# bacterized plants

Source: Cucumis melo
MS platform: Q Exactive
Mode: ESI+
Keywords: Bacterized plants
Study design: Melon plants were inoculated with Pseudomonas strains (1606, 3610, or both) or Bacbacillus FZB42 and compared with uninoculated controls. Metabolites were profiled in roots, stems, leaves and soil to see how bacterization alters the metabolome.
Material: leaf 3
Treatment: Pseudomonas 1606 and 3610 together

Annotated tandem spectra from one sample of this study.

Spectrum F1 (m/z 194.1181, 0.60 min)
Large [>50%]: 194.118 [C11H16NO2+ (precursor)]. Medium [15-50%]: 135.044 [C8H7O2+ (loss of C3H9N)],176.107 [C11H14NO+ (loss of H2O)]. Small [<15%]: 91.054,107.049 [C7H7O+ (loss of C4H9NO)],130.022,148.112 [C10H14N+ (loss of CH2O2)],158.096 [C11H12N+ (loss of 2 H2O)],165.090,166.050,176.070.
C11H16NO2+; most likely C11H15NO2 as [M+H]+. No structure assigned.
Structure candidates for C11H15NO2 [M+H]+, most likely first: 2-phenyl-2-(propylamino)acetic acid, CCCNC(C(=O)O)c1ccccc1 0.14; 2-phenyl-2-(trimethylazaniumyl)acetate, C[N+](C)(C)C(C(=O)[O-])c1ccccc1 0.07; something else 0.79

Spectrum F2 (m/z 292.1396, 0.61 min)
Large [>50%]: 112.076 [C6H10NO+ (loss of C6H12O6)]. Medium [15-50%]: 130.086 [C6H12NO2+ (loss of C6H10O5)]. Small [<15%]: 84.081 [C5H10N+],85.029 [C4H5O2+],85.065 [C5H9O+],95.049 [C6H7O+ (loss of C6H15NO6)],96.045 [C5H6NO+ (loss of C7H16O6)],112.021,113.060 [C6H9O2+ (loss of C6H13NO5)],130.032,131.070 [C6H11O3+ (loss of C6H11NO4)].
Ion formula C12H22NO7+; adduct and structure open.

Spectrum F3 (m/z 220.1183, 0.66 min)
Large [>50%]: 90.055 [C3H8NO2+ (loss of C6H10O3)]. Medium [15-50%]: 116.034 [C4H6NO3+ (piece *C(=O)NCCC(=O)O)],124.076 [C7H10NO+ (loss of C2H8O4)],184.097 [C9H14NO3+ (loss of 2 H2O)],202.107 [C9H16NO4+ (loss of H2O)],220.118 [C9H18NO5+ (precursor)]. Small [<15%]: 85.065 [C5H9O+ (loss of C4H9NO4)],95.049 [C6H7O+ (loss of C3H11NO4)],98.024 [C4H4NO2+ (loss of C5H14O3)],103.075 [C5H11O2+ (piece *C(O)C(C)(C)CO)],113.060 [C6H9O2+ (loss of C3H9NO3)],142.086 [C7H12NO2+ (loss of C2H6O3)],160.097 [C7H14NO3+ (piece *CNC(=O)C(O)C(C)(C)CO)],166.087 [C9H12NO2+ (loss of 3 H2O)],174.113 [C8H16NO3+ (loss of CH2O2)].
Level 2: pantothenic acid | C9H17NO5 | [M+H]+ | CC(C)(CO)C(O)C(=O)NCCC(=O)O

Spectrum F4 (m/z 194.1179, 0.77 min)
Large [>50%]: 194.118 [C11H16NO2+ (precursor)]. Medium [15-50%]: 135.044 [C8H7O2+ (loss of C3H9N)]. Small [<15%]: 91.055,107.049 [C7H7O+ (loss of C4H9NO)],148.112,149.071,176.107 [C11H14NO+ (loss of H2O)],188.925.
C11H16NO2+; most likely C11H15NO2 as [M+H]+. No structure assigned.
Structure candidates for C11H15NO2 [M+H]+, most likely first: 2-phenyl-2-(propylamino)acetic acid, CCCNC(C(=O)O)c1ccccc1 0.14; 2-phenyl-2-(trimethylazaniumyl)acetate, C[N+](C)(C)C(C(=O)[O-])c1ccccc1 0.07; something else 0.79

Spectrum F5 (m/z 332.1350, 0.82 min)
Large [>50%]: 85.029 [C4H5O2+],145.050 [C6H9O4+ (loss of C8H13NO4)],152.071 [C8H10NO2+ (loss of C6H12O6)],153.055 [C8H9O3+ (loss of C6H13NO5)],170.082 [C8H12NO3+ (loss of C6H10O5)]. Medium [15-50%]: 81.070 [C6H9+],97.029 [C5H5O2+],107.049 [C7H7O+],109.065 [C7H9O+],127.039 [C6H7O3+],170.118 [C9H16NO2+ (loss of C5H6O6)]. Small [<15%]: 76.910,79.054 [C6H7+],86.097,97.065 [C6H9O+],98.870,99.045 [C5H7O2+],109.029 [C6H5O2+],124.076,125.060 [C7H9O2+],151.040 [C8H7O3+ (loss of C6H15NO5)],180.087 [C6H14NO5+ (loss of C8H8O3)].
Ion formula C14H22NO8+; adduct and structure open. Likely class: Organooxygen compounds.

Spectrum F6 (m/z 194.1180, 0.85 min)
Large [>50%]: 135.044 [C8H7O2+ (loss of C3H9N)],194.118 [C11H16NO2+ (precursor)]. Small [<15%]: 107.049 [C7H7O+ (loss of C4H9NO)],176.107 [C11H14NO+ (loss of H2O)].
C11H16NO2+; most likely C11H15NO2 as [M+H]+. No structure assigned.
Structure candidates for C11H15NO2 [M+H]+, most likely first: 2-phenyl-2-(propylamino)acetic acid, CCCNC(C(=O)O)c1ccccc1 0.14; 2-phenyl-2-(trimethylazaniumyl)acetate, C[N+](C)(C)C(C(=O)[O-])c1ccccc1 0.07; something else 0.79

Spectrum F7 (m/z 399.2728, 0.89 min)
Large [>50%]: 399.272 [C18H35N6O4+ (precursor)]. Medium [15-50%]: 183.149 [C10H19N2O+]. Small [<15%]: 86.097 [C5H12N+],97.127,115.087,130.087 [C6H12NO2+],147.112,156.114 [C7H14N3O+],172.108 [C7H14N3O2+],189.135 [C7H17N4O2+],204.142,211.144 [C11H19N2O2+ (loss of C7H16N4O2)],285.192 [C13H25N4O3+ (loss of C5H10N2O)],382.245 [C18H32N5O4+ (loss of NH3)].
C18H35N6O4+; most likely C18H34N6O4 as [M+H]+. No structure assigned.

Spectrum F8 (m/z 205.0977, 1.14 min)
Large [>50%]: 146.060 [C9H8NO+ (loss of C2H5NO)],188.071 [C11H10NO2+ (loss of NH3)]. Small [<15%]: 118.065 [C8H8N+ (loss of C3H5NO2)],132.081 [C9H10N+ (loss of C2H3NO2)],144.081 [C10H10N+ (loss of CH3NO2)],159.092 [C10H11N2+ (loss of CH2O2)],170.060 [C11H8NO+ (loss of H2O + NH3)].
Level 2: Tryptophan | C11H12N2O2 | [M+H]+ | NC(Cc1c[nH]c2ccccc12)C(=O)O The spectrum does not separate it from O=C(O)CNCc1c[nH]c2ccccc12. Belongs to Organoheterocyclic compounds > Indoles and derivatives.

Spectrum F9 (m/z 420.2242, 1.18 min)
Large [>50%]: 101.023 [C4H5O3+],123.117 [C9H15+],223.133 [C13H19O3+ (loss of C6H15NO6)]. Medium [15-50%]: 205.123 [C13H17O2+],241.144 [C13H21O4+ (loss of C6H13NO5)]. Small [<15%]: 81.070,85.029 [C4H5O2+],97.029,107.086,109.101 [C8H13+],121.101 [C9H13+],133.066,135.080,141.055 [C7H9O3+],145.050,145.102,149.096 [C10H13O+],159.117 [C12H15+],163.112,175.112 [C12H15O+],177.128 [C12H17O+],187.112 [C13H15O+].
C19H34NO9+; most likely C19H30O9 as [M+NH4]+. No structure assigned.

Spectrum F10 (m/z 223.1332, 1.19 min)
Large [>50%]: 223.133 [C13H19O3+ (precursor)]. Medium [15-50%]: 101.024 [C4H5O3+ (loss of C9H14)],123.117 [C9H15+ (loss of C4H4O3)],205.122 [C13H17O2+ (loss of H2O)]. Small [<15%]: 78.108,84.045,94.065,105.070 [C8H9+ (loss of C5H10O3)],109.101 [C8H13+ (loss of C5H6O3)],121.065 [C8H9O+ (loss of C5H10O2)],121.101 [C9H13+ (loss of C4H6O3)],131.086 [C10H11+ (loss of C3H8O3)],135.081 [C9H11O+ (loss of C4H8O2)],135.117 [C10H15+ (loss of C3H4O3)],141.054 [C7H9O3+ (loss of C6H10)],145.101 [C11H13+ (loss of C2H6O3)],149.059 [C9H9O2+ (loss of C4H10O)],149.096 [C10H13O+ (loss of C3H6O2)],159.116 [C12H15+ (loss of CH2O2 + H2O)],163.075 [C10H11O2+ (loss of C3H8O)],163.111 [C11H15O+ (loss of C2H4O2)],177.127 [C12H17O+ (loss of CH2O2)],178.122,179.107 [C11H15O2+ (loss of C2H4O)],187.111.
Ion formula C13H19O3+; adduct and structure open.

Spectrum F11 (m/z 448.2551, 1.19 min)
Large [>50%]: 123.117 [C9H15+],223.133 [C13H19O3+]. Medium [15-50%]: 101.023 [C4H5O3+]. Small [<15%]: 149.096 [C10H13O+],205.122 [C13H17O2+],241.143 [C13H21O4+].
Level 4: C21H34O9 | [M+NH4]+.

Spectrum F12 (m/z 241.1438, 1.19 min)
Large [>50%]: 101.024 [C4H5O3+ (loss of C9H16O)],123.117 [C9H15+ (loss of C4H6O4)]. Medium [15-50%]: 205.123 [C13H17O2+ (loss of 2 H2O)],223.133 [C13H19O3+ (loss of H2O)]. Small [<15%]: 81.070 [C6H9+ (loss of C7H12O4)],83.013 [C4H3O2+ (loss of C9H18O2)],93.070 [C7H9+ (loss of C6H12O4)],95.086,105.070,107.086 [C8H11+ (loss of C5H10O4)],109.101 [C8H13+ (loss of C5H8O4)],119.086 [C9H11+ (loss of C4H10O4)],121.101 [C9H13+ (loss of C4H8O4)],131.085,133.065,133.102,135.081 [C9H11O+ (loss of C4H10O3)],141.055,145.101,147.117,149.096 [C10H13O+ (loss of C3H8O3)],152.947,159.118 [C12H15+ (loss of CH6O4)],163.112,167.107,170.958,175.112 [C12H15O+ (loss of CH6O3)],177.091,177.127,187.112 [C13H15O+ (loss of 3 H2O)],212.970,230.981,241.145 [C13H21O4+ (precursor)].
Ion formula C13H21O4+; adduct and structure open.

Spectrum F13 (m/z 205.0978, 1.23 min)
Large [>50%]: 146.060 [C9H8NO+ (loss of C2H5NO)],188.071 [C11H10NO2+ (loss of NH3)]. Small [<15%]: 118.065 [C8H8N+ (loss of C3H5NO2)],132.081 [C9H10N+ (loss of C2H3NO2)],144.081 [C10H10N+ (loss of CH3NO2)],159.092 [C10H11N2+ (loss of CH2O2)],170.060 [C11H8NO+ (loss of H2O + NH3)].
Level 2: Tryptophan | C11H12N2O2 | [M+H]+ | NC(Cc1c[nH]c2ccccc12)C(=O)O Alternative with the same formula: O=C(O)CNCc1c[nH]c2ccccc12. Compound class: Organoheterocyclic compounds / Indoles and derivatives.

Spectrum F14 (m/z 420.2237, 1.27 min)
Large [>50%]: 101.023 [C4H5O3+],123.117 [C9H15+],223.133 [C13H19O3+ (loss of C6H15NO6)]. Medium [15-50%]: 205.123 [C13H17O2+],241.144 [C13H21O4+ (loss of C6H13NO5)]. Small [<15%]: 81.070 [C6H9+],85.029 [C4H5O2+],97.028,107.086,109.101 [C8H13+],119.085,121.101 [C9H13+],135.081 [C9H11O+],141.055,147.117,149.096 [C10H13O+],159.117 [C12H15+],163.076,163.112 [C11H15O+],175.112 [C12H15O+],177.128 [C12H17O+],187.112 [C13H15O+].
C19H34NO9+; most likely C19H30O9 as [M+NH4]+. No structure assigned.

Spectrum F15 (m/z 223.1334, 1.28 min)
Large [>50%]: 223.133 [C13H19O3+ (precursor)]. Medium [15-50%]: 101.023 [C4H5O3+ (loss of C9H14)],123.117 [C9H15+ (loss of C4H4O3)]. Small [<15%]: 79.055 [C6H7+ (loss of C7H12O3)],81.070 [C6H9+ (loss of C7H10O3)],83.049 [C5H7O+ (loss of C8H12O2)],93.070 [C7H9+ (loss of C6H10O3)],105.070 [C8H9+ (loss of C5H10O3)],107.086 [C8H11+ (loss of C5H8O3)],109.101 [C8H13+ (loss of C5H6O3)],117.070 [C9H9+ (loss of C4H10O3)],121.101 [C9H13+ (loss of C4H6O3)],135.080 [C9H11O+ (loss of C4H8O2)],135.117 [C10H15+ (loss of C3H4O3)],139.075 [C8H11O2+ (loss of C5H8O)],140.950,145.101 [C11H13+ (loss of C2H6O3)],149.096 [C10H13O+ (loss of C3H6O2)],155.073,156.079,159.117 [C12H15+ (loss of CH2O2 + H2O)],167.071 [C9H11O3+ (loss of C4H8)],177.127 [C12H17O+ (loss of CH2O2)],179.107 [C11H15O2+ (loss of C2H4O)],187.111,205.122 [C13H17O2+ (loss of H2O)],206.045.
Ion formula C13H19O3+; adduct and structure open. Possibly an in-source product of F14.

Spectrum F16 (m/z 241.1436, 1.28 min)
Large [>50%]: 101.023 [C4H5O3+ (loss of C9H16O)],123.117 [C9H15+ (loss of C4H6O4)]. Medium [15-50%]: 223.133 [C13H19O3+ (loss of H2O)]. Small [<15%]: 81.070 [C6H9+ (loss of C7H12O4)],83.013,95.086,107.086 [C8H11+ (loss of C5H10O4)],109.102 [C8H13+ (loss of C5H8O4)],119.086,121.101 [C9H13+ (loss of C4H8O4)],131.086,135.081,141.054,145.101,149.097 [C10H13O+ (loss of C3H8O3)],152.947,159.117 [C12H15+ (loss of CH6O4)],167.107,170.958,175.112 [C12H15O+ (loss of CH6O3)],177.128,187.112 [C13H15O+ (loss of 3 H2O)],205.122 [C13H17O2+ (loss of 2 H2O)],212.968,218.034,241.144 [C13H21O4+ (precursor)].
Ion formula C13H21O4+; adduct and structure open.

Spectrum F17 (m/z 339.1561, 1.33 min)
Large [>50%]: 152.071 [C8H10NO2+ (loss of C8H13NO4)],164.071 [C9H10NO2+ (loss of C7H13NO4)],303.134 [C16H19N2O4+ (loss of 2 H2O)]. Medium [15-50%]: 136.076 [C8H10NO+],182.082 [C9H12NO3+ (loss of C7H11NO3)],321.144 [C16H21N2O5+ (loss of H2O)]. Small [<15%]: 122.061 [C7H8NO+],124.076,134.060 [C8H8NO+],140.071 [C7H10NO2+ (loss of C9H13NO4)],150.055 [C8H8NO2+ (loss of C8H15NO4)],170.082 [C8H12NO3+ (loss of C8H11NO3)],260.130,279.098.
Ion formula C16H23N2O6+; adduct and structure open.

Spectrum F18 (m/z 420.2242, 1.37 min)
Large [>50%]: 121.065 [C8H9O+],205.123 [C13H17O2+],223.133 [C13H19O3+ (loss of C6H15NO6)]. Medium [15-50%]: 93.070 [C7H9+],101.024 [C4H5O3+],123.117 [C9H15+],241.144 [C13H21O4+ (loss of C6H13NO5)]. Small [<15%]: 83.049,85.029 [C4H5O2+],109.101,127.076,131.086,135.081,137.096,139.075,145.051,149.096,155.107 [C9H15O2+],159.117 [C12H15+],163.112 [C11H15O+],177.128 [C12H17O+],179.106,187.112 [C13H15O+],241.106.
C19H34NO9+; most likely C19H30O9 as [M+NH4]+. No structure assigned.
